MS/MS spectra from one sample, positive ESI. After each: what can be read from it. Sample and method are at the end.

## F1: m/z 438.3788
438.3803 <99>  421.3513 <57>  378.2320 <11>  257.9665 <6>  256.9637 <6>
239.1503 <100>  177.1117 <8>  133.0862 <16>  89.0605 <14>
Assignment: Ion C23H52NO6+, likely [M+NH4]+ of C23H48O6; structure open. Class: Organooxygen compounds. Confidence 0.96. RT = 2.3 min.
Possible structures for C23H48O6 [M+NH4]+ (probability): 2-[2-[2-[2-(2-tridecoxyethoxy)ethoxy]ethoxy]ethoxy]ethanol, CCCCCCCCCCCCCOCCOCCOCCOCCOCCO: 20%; CCCCCCCCCCCC(C)OCCOCCOCCOCCOCCO (in silico): 8%; CC(C)CC(C)CCCC(C)CCOCCOCCOCCOCCOCCO: 3%; none of these: 69%
Assigned peaks: 438.3803 = C23H52NO6+ precursor; 421.3513 = C23H49O6+ loss of NH3; 239.1503 = C10H23O6+ loss of C13H29N

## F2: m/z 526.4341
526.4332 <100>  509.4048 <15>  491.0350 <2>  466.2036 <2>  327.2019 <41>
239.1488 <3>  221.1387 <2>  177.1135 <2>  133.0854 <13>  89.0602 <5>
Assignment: Ion C27H60NO8+, likely [M+NH4]+ of C27H56O8; structure open. Class: Organooxygen compounds. Confidence 0.91. RT = 2.3 min.
Assigned peaks: 526.4332 = C27H60NO8+ precursor; 509.4048 = C27H57O8+ loss of NH3; 327.2019 = C14H31O8+ loss of C13H29N; 239.1488 = C10H23O6+

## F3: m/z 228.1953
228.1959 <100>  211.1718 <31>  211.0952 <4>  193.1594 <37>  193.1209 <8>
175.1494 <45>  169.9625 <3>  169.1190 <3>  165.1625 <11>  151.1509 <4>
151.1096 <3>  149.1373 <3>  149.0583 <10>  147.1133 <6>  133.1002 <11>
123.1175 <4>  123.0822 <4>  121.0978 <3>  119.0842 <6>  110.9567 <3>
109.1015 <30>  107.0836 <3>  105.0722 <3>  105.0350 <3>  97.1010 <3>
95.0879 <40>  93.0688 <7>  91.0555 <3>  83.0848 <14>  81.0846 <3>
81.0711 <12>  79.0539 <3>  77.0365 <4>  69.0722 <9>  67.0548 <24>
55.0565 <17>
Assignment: Composition C13H26NO2+; not identified further. Class: Fatty Acyls. Confidence 1.00. RT = 2.3 min.
Assigned peaks: 228.1959 = C13H26NO2+ precursor; 193.1594 = C13H21O+ loss of H2O + NH3; 175.1494 = C13H19+ loss of 2 H2O + NH3; 133.1002 = C10H13+ loss of C3H13NO2; 123.1175 = C9H15+ loss of C4H11NO2; 109.1015 = C8H13+ loss of C5H13NO2; 97.1010 = C7H13+ loss of C6H13NO2; 93.0688 = C7H9+ loss of C6H17NO2; 83.0848 = C6H11+ loss of C7H15NO2; 81.0711 = C6H9+ loss of C7H17NO2; 79.0539 = C6H7+ loss of C7H19NO2; 67.0548 = C5H7+ loss of C8H19NO2

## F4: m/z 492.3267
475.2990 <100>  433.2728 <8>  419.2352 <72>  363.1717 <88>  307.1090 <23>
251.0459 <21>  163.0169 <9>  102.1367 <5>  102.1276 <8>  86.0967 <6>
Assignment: Ion C28H47NO4P+, likely [M+NH4]+ of C28H43O4P; structure open. Confidence 0.93. RT = 2.8 min.
Possible structures for C28H43O4P [M+NH4]+ (probability): bis(2,4-ditert-butylphenyl) hydrogen phosphate, CC(C)(C)c1ccc(OP(=O)(O)Oc2ccc(C(C)(C)C)cc2C(C)(C)C)c(C(C)(C)C)c1: 62%; none of these: 38%
Assigned peaks: 475.2990 = C28H44O4P+ loss of NH3; 419.2352 = C24H36O4P+ loss of C4H11N; 363.1717 = C20H28O4P+ loss of C8H19N; 307.1090 = C16H20O4P+ loss of C12H27N; 251.0459 = C12H12O4P+

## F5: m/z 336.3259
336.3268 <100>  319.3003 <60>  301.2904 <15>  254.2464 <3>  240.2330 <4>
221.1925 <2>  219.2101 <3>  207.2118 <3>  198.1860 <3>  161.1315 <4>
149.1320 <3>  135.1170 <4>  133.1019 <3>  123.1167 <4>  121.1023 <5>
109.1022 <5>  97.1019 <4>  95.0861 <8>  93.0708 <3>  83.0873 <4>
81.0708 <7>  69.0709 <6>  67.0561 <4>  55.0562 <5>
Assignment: Composition C22H42NO+; not identified further. Confidence 0.99. RT = 3.9 min.
Assigned peaks: 336.3268 = C22H42NO+ precursor; 319.3003 = C22H39O+ loss of NH3; 301.2904 = C22H37+ loss of H2O + NH3; 254.2464 = C16H32NO+ loss of C6H10; 240.2330 = C15H30NO+ loss of C7H12; 219.2101 = C16H27+ loss of C6H15NO; 207.2118 = C15H27+ loss of C7H15NO; 198.1860 = C12H24NO+ loss of C10H18; 161.1315 = C12H17+ loss of C10H25NO; 149.1320 = C11H17+ loss of C11H25NO; 135.1170 = C10H15+; 133.1019 = C10H13+; 123.1167 = C9H15+; 121.1023 = C9H13+; 109.1022 = C8H13+; 97.1019 = C7H13+; 95.0861 = C7H11+; 93.0708 = C7H9+; 81.0708 = C6H9+; 69.0709 = C5H9+

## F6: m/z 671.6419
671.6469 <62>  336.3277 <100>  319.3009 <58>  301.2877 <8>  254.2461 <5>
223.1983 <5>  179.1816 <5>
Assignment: Composition C44H83N2O2+; not identified further. Confidence 0.98. RT = 3.9 min.
Assigned peaks: 671.6469 = C44H83N2O2+ precursor; 336.3277 = C22H42NO+; 319.3009 = C22H39O+; 301.2877 = C22H37+; 254.2461 = C16H32NO+

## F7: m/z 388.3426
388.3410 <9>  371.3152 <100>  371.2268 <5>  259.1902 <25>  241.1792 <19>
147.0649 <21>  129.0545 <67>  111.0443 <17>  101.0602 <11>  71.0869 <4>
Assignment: Composition C22H46NO4+; not identified further. Class: Fatty Acyls. Confidence 1.00. RT = 4.2 min.
Assigned peaks: 388.3410 = C22H46NO4+ precursor; 371.3152 = C22H43O4+ loss of NH3; 259.1902 = C14H27O4+ loss of C8H19N; 147.0649 = C6H11O4+; 129.0545 = C6H9O3+; 111.0443 = C6H7O2+; 101.0602 = C5H9O2+

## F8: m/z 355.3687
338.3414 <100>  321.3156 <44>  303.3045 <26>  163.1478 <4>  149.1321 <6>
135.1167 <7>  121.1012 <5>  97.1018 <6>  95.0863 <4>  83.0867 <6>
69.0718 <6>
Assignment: Ion formula probably C22H47N2O+. Confidence 0.81. RT = 4.5 min.
Assigned peaks: 338.3414 = C22H44NO+ loss of NH3; 163.1478 = C12H19+ loss of C10H28N2O; 149.1321 = C11H17+; 135.1167 = C10H15+; 121.1012 = C9H13+; 97.1018 = C7H13+; 95.0863 = C7H11+; 83.0867 = C6H11+

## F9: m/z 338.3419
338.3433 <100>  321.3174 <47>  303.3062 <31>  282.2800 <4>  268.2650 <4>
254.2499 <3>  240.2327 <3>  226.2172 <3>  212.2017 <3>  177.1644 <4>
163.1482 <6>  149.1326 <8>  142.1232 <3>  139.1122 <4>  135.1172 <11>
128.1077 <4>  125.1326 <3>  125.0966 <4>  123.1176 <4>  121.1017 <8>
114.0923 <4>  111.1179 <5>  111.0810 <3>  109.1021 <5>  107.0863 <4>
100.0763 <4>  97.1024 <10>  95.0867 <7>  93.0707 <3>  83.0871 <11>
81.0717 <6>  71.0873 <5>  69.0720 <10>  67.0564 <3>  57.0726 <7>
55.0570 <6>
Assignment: Composition C22H44NO+; not identified further. Class: Fatty Acyls. Confidence 1.00. RT = 4.6 min.
Assigned peaks: 338.3433 = C22H44NO+ precursor; 321.3174 = C22H41O+ loss of NH3; 303.3062 = C22H39+ loss of H2O + NH3; 282.2800 = C18H36NO+ loss of C4H8; 268.2650 = C17H34NO+ loss of C5H10; 254.2499 = C16H32NO+ loss of C6H12; 240.2327 = C15H30NO+ loss of C7H14; 226.2172 = C14H28NO+ loss of C8H16; 212.2017 = C13H26NO+ loss of C9H18; 177.1644 = C13H21+ loss of C9H23NO; 163.1482 = C12H19+ loss of C10H25NO; 149.1326 = C11H17+ loss of C11H27NO; 142.1232 = C8H16NO+ loss of C14H28; 139.1122 = C9H15O+ loss of C13H29N; 135.1172 = C10H15+; 128.1077 = C7H14NO+; 125.1326 = C9H17+; 125.0966 = C8H13O+; 123.1176 = C9H15+; 121.1017 = C9H13+; 114.0923 = C6H12NO+; 111.1179 = C8H15+; 111.0810 = C7H11O+; 109.1021 = C8H13+; 107.0863 = C8H11+; 100.0763 = C5H10NO+; 97.1024 = C7H13+; 95.0867 = C7H11+; 93.0707 = C7H9+

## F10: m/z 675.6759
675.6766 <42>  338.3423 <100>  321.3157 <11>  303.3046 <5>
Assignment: Composition C44H87N2O2+; not identified further. Class: Fatty Acyls. Confidence 0.98. RT = 4.7 min.
Assigned peaks: 675.6766 = C44H87N2O2+ precursor; 338.3423 = C22H44NO+; 321.3157 = C22H41O+; 303.3046 = C22H39+

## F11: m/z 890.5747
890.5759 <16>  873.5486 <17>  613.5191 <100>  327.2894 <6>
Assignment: Ion C46H85NO13P+, likely [M+NH4]+ of C46H81O13P; structure open. Confidence 0.99. RT = 5.5 min.
Assigned peaks: 890.5759 = C46H85NO13P+ precursor; 873.5486 = C46H82O13P+ loss of NH3; 613.5191 = C40H69O4+; 327.2894 = C20H39O3+

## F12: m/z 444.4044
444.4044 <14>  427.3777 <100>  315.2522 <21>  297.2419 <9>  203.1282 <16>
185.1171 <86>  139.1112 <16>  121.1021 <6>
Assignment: Composition C26H54NO4+; not identified further. Class: Fatty Acyls. Confidence 1.00. RT = 5.6 min.
Assigned peaks: 444.4044 = C26H54NO4+ precursor; 427.3777 = C26H51O4+ loss of NH3; 315.2522 = C18H35O4+ loss of C8H19N; 203.1282 = C10H19O4+; 185.1171 = C10H17O3+; 139.1112 = C9H15O+; 121.1021 = C9H13+

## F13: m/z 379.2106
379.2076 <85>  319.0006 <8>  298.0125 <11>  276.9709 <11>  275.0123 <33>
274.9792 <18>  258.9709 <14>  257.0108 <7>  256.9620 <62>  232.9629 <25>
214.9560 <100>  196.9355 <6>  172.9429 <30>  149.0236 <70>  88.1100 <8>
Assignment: No confident match or formula. RT = 5.6 min

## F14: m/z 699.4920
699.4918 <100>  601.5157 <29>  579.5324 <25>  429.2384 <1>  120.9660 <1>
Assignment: Ion C37H73NaO8P+, likely [M+Na]+ of C37H73O8P; structure open. Class: Glycerophospholipids. Confidence 0.99. RT = 6.8 min.
Assigned peaks: 699.4918 = C37H73NaO8P+ precursor; 601.5157 = C37H70NaO4+ loss of H3PO4; 579.5324 = C35H72NaO4+ loss of C2HO4P; 429.2384 = C20H39NaO6P+

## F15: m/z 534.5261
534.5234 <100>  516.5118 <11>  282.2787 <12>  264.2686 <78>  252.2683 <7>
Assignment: Composition C35H68NO2+; not identified further. Class: Sphingolipids. Confidence 1.00. RT = 7.1 min.
Assigned peaks: 534.5234 = C35H68NO2+ precursor; 516.5118 = C35H66NO+ loss of H2O; 282.2787 = C18H36NO+; 264.2686 = C18H34N+; 252.2683 = C17H34N+

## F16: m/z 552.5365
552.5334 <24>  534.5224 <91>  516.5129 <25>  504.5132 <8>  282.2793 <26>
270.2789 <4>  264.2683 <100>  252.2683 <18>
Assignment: Lipid: Cer 18:1;O2/17:0 (C35H69NO3, [M+H]+). Double-bond positions are not determined. RT = 7.1 min.
Assigned peaks: 552.5334 = C35H70NO3+ precursor; 534.5224 = C35H68NO2+ loss of H2O; 516.5129 = C35H66NO+ loss of 2 H2O; 504.5132 = C34H66NO+ loss of CH4O2; 282.2793 = C18H36NO+; 270.2789 = C17H36NO+; 264.2683 = C18H34N+; 252.2683 = C17H34N+

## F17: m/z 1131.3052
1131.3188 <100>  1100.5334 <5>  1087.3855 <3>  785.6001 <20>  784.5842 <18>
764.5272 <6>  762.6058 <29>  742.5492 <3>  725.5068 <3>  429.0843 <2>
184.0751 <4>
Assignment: No annotation. RT = 7.4 min

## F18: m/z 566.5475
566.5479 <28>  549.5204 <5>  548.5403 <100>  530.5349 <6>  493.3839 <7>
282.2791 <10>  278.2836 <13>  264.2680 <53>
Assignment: Cer 18:1;O2/18:0, C36H71NO3, [M+H]+; ceramide by its class-specific fragments. RT = 7.5 min.
Assigned peaks: 566.5479 = C36H72NO3+ precursor; 549.5204 = C36H69O3+ loss of NH3; 548.5403 = C36H70NO2+ loss of H2O; 282.2791 = C18H36NO+; 278.2836 = C19H36N+; 264.2680 = C18H34N+

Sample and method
Sample: method: reversed phase LC-QTOF; run type: standard; material: lipid standards
Study: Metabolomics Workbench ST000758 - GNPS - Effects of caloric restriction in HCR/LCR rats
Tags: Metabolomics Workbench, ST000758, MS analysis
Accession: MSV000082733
